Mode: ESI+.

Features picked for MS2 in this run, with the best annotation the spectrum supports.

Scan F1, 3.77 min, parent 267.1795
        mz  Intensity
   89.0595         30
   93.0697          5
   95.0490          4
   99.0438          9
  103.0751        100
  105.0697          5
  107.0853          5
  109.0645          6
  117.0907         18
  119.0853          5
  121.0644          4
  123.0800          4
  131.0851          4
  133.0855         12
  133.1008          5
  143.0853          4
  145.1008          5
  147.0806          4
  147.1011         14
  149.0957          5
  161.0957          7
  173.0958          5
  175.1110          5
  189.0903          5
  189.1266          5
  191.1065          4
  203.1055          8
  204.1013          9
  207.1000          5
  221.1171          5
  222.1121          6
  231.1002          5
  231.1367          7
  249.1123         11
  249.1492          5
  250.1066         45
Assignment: C12H27O6+; most likely C12H26O6 as [M+H]+. No structure assigned. Estimated probability 0.99.
Peak assignments: 89.0595 = C4H9O2+; 93.0697 = C7H9+; 95.0490 = C6H7O+; 99.0438 = C5H7O2+; 103.0751 = C5H11O2+; 105.0697 = C8H9+; 107.0853 = C8H11+; 109.0645 = C7H9O+; 117.0907 = C6H13O2+; 119.0853 = C9H11+; 121.0644 = C8H9O+; 123.0800 = C8H11O+; 143.0853 = C11H11+; 147.1011 = C7H15O3+; 149.0957 = C10H13O+
Possible structures for C12H26O6 [M+H]+ (probability): 0.29 2,5,8,11,14,17-Hexaoxaoctadecane, COCCOCCOCCOCCOCCOC; 0.71 none of these

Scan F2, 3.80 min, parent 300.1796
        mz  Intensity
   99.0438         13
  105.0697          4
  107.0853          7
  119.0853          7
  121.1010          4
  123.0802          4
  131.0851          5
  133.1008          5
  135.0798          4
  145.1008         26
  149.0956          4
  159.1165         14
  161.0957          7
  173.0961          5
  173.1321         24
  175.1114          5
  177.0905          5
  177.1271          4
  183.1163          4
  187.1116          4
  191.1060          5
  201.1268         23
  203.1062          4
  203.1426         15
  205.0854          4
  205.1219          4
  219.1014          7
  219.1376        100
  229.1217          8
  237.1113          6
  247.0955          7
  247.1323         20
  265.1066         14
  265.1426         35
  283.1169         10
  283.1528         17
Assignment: The ion is C15H26NO5+. Estimated probability 1.00.
Peak assignments: 99.0438 = C5H7O2+; 107.0853 = C8H11+; 119.0853 = C9H11+; 131.0851 = C10H11+; 135.0798 = C9H11O+; 161.0957 = C11H13O+; 173.0961 = C12H13O+; 173.1321 = C13H17+; 175.1114 = C12H15O+; 187.1116 = C13H15O+; 191.1060 = C12H15O2+; 201.1268 = C14H17O+ (CH9NO4 lost); 203.1062 = C13H15O2+ (C2H11NO3 lost); 203.1426 = C14H19O+ (CH7NO4 lost); 219.1014 = C13H15O3+ (C2H11NO2 lost); 219.1376 = C14H19O2+ (CH7NO3 lost); 229.1217 = C15H17O2+ (H9NO3 lost); 237.1113 = C13H17O4+ (C2H9NO lost); 247.1323 = C15H19O3+ (2 H2O + NH3 lost); 265.1426 = C15H21O4+ (H2O + NH3 lost); 283.1528 = C15H23O5+ (NH3 lost)

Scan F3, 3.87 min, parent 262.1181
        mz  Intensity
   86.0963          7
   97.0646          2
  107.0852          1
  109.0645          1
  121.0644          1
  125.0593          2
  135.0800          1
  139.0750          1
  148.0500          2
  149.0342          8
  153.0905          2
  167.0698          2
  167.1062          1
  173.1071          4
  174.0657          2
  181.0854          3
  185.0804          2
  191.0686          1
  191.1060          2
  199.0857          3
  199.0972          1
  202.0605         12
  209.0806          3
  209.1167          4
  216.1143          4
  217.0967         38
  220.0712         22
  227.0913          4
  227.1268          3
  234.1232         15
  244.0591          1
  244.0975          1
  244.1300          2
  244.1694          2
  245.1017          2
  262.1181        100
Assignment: Formula C13H15N3O3, ion [M+H]+. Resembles Imazapyr (CC(C)C1(C)N=C(c2ncccc2C(=O)O)NC1=O) but not peak for peak; possibly an isomer.
Peak assignments: 86.0963 = C5H12N+; 97.0646 = C6H9O+; 148.0500 = C7H6N3O+; 149.0342 = C7H5N2O2+; 173.1071 = C11H13N2+ (C2H3NO3 lost); 174.0657 = C9H8N3O+ (C4H8O2 lost); 199.0857 = C12H11N2O+ (CH5NO2 lost); 202.0605 = C10H8N3O2+ (C3H8O lost); 217.0967 = C12H13N2O2+ (CH3NO lost); 220.0712 = C10H10N3O3+ (C3H6 lost); 234.1232 = C12H16N3O2+ (CO lost); 262.1181 = precursor
